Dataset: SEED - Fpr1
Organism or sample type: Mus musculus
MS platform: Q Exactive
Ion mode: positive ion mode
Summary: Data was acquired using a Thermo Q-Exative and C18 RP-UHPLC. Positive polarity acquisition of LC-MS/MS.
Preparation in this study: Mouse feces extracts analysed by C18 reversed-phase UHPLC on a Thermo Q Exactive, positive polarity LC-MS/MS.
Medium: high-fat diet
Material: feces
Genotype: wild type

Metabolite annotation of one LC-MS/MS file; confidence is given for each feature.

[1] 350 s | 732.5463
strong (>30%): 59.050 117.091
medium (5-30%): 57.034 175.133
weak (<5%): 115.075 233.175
PPG (12), CC(O)COC(C)COC(C)COC(C)COC(C)COC(C)COC(C)COC(C)COC(C)COC(C)COC(C)COC(C)CO; C36H74O13, [M+NH4]+. No standard was run. Confidence 0.95.
Chance of each structure for C36H74O13 [M+NH4]+: PPG (12), CC(O)COC(C)COC(C)COC(C)COC(C)COC(C)COC(C)COC(C)COC(C)COC(C)COC(C)COC(C)CO (0.95); none of these (0.05)
Peak formulas, by exact mass: 57.034 C3H5O+; 59.050 C3H7O+; 115.075 C6H11O2+; 117.091 C6H13O2+; 175.133 C9H19O3+

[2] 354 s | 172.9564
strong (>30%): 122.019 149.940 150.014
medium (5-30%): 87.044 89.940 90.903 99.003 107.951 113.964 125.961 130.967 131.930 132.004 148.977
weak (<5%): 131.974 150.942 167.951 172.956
Unknown.

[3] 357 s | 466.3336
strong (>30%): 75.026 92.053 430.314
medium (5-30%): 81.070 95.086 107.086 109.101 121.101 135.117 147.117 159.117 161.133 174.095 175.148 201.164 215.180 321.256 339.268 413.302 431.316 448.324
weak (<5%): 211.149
C27H48NO3S+; most likely C27H47NO3S as [M+H]+. No structure assigned. Likely class: Steroids and steroid derivatives. Confidence 0.98.
Chance of each structure for C27H47NO3S [M+H]+: CSCCNC(=O)CCC(C)C1CCC2C3CCC4CC(O)CCC4(C)C3CC(O)C12C (0.43); CSCCNC(=O)CCC(C)C1CCC2C3C(O)CC4CC(O)CCC4(C)C3CCC12C (0.19); none of these (0.38)
Peak formulas, by exact mass: 75.026 C3H7S+; 81.070 C6H9+; 92.053 C3H10NS+; 95.086 C7H11+; 107.086 C8H11+; 109.101 C8H13+; 121.101 C9H13+; 135.117 C10H15+; 147.117 C11H15+; 159.117 C12H15+; 161.133 C12H17+; 174.095 C8H16NOS+; 175.148 C13H19+; 201.164 C15H21+; 211.149 C16H19+; 215.180 C16H23+; 339.268 C24H35O+; 430.314 C27H44NOS+; 448.324 C27H46NO2S+

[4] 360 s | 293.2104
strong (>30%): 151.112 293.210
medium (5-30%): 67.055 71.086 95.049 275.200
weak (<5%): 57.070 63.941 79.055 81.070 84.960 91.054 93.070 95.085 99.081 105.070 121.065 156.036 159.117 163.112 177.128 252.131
The ion is C18H29O3+. Confidence 1.00.
Peak formulas, by exact mass: 57.070 C4H9+; 67.055 C5H7+; 71.086 C5H11+; 81.070 C6H9+; 95.049 C6H7O+; 95.085 C7H11+; 99.081 C6H11O+; 121.065 C8H9O+; 151.112 C10H15O+; 159.117 C12H15+; 163.112 C11H15O+; 177.128 C12H17O+; 275.200 C18H27O2+; 293.210 C18H29O3+ precursor

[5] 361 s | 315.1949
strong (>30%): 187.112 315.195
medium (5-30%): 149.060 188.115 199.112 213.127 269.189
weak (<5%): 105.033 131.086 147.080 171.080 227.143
C20H26O3, seen as [M+H]+. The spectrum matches 1,4a-dimethyl-9-oxo-7-propan-2-yl-3,4,10,10a-tetrahydro-2H-phenanthrene-1-carboxylic acid, CC(C)c1ccc2c(c1)C(=O)CC1C(C)(C(=O)O)CCCC21C (MSI level 2).
Peak formulas, by exact mass: 131.086 C10H11+; 147.080 C10H11O+; 171.080 C12H11O+; 187.112 C13H15O+; 199.112 C14H15O+; 213.127 C15H17O+; 227.143 C16H19O+; 269.189 C19H25O+; 315.195 C20H27O3+ precursor

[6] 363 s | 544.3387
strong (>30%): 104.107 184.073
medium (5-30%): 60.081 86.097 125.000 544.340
Fragments are those of a lysophosphatidylcholine. Mass fits LPC 20:4, C28H50NO7P, as [M+H]+.
Peak formulas, by exact mass: 60.081 C3H10N+; 86.097 C5H12N+; 104.107 C5H14NO+; 125.000 C2H6O4P+; 184.073 C5H15NO4P+; 544.340 C28H51NO7P+ precursor

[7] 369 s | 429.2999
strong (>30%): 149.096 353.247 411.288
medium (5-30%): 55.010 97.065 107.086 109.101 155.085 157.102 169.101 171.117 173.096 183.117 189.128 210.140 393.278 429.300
The ion is C27H41O4+. Confidence 0.99.
Peak formulas, by exact mass: 97.065 C6H9O+; 107.086 C8H11+; 109.101 C8H13+; 149.096 C10H13O+; 155.085 C12H11+; 157.102 C12H13+; 169.101 C13H13+; 171.117 C13H15+; 173.096 C12H13O+; 183.117 C14H15+; 189.128 C13H17O+; 353.247 C24H33O2+; 393.278 C27H37O2+; 411.288 C27H39O3+; 429.300 C27H41O4+ precursor

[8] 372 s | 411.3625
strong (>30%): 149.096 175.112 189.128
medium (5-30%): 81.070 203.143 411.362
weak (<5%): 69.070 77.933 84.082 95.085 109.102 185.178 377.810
The ion is C29H47O+. Confidence 0.99.
Peak formulas, by exact mass: 69.070 C5H9+; 81.070 C6H9+; 95.085 C7H11+; 149.096 C10H13O+; 175.112 C12H15O+; 189.128 C13H17O+; 203.143 C14H19O+; 411.362 C29H47O+ precursor
